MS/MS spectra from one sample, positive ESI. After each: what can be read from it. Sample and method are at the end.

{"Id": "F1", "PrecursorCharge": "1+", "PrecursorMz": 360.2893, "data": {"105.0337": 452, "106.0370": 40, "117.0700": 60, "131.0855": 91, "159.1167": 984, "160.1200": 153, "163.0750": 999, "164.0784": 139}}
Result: Composition C23H38NO2+; not identified further. Estimated probability 1.00. Eluted at 5.3 min.
Peaks:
  105.0337 C7H5O+
  117.0700 C9H9+
  131.0855 C10H11+
  159.1167 C12H15+
  163.0750 C10H11O2+ loss of C13H27N

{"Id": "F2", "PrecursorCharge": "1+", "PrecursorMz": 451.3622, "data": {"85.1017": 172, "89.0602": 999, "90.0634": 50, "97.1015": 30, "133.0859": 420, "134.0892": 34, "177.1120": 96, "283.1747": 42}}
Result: Composition C24H51O7+; not identified further. Class: Organooxygen compounds. Estimated probability 1.00. Eluted at 5.3 min.
Peaks:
  85.1017 C6H13+
  283.1747 C12H27O7+ loss of C12H24

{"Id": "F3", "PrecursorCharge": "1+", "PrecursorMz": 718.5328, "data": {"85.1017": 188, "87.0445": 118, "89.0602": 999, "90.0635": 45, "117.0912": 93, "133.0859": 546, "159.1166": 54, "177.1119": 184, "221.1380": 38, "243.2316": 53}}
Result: Ion C35H76NO13+, likely [M+NH4]+ of C35H72O13; structure open. Class: Organooxygen compounds. Estimated probability 0.97. Eluted at 5.4 min.
Peaks:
  85.1017 C6H13+
  87.0445 C4H7O2+
  89.0602 C4H9O2+
  117.0912 C6H13O2+
  159.1166 C12H15+
  177.1119 C8H17O4+
  243.2316 C15H31O2+
Chance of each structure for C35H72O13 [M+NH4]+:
  CCCCCCCCCCCOCCOCCOCCOCCOCCOCCOCCOCCOCCOCCOCCOCCO (0.48)
  something else (0.52)

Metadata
Source given for the study: drinking fountain
MS platform: Q Exactive
Preparation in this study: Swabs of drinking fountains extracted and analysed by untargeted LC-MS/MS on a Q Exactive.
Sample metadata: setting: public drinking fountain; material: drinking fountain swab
Dataset: Wide MS Course Human Habitat Group 5
MassIVE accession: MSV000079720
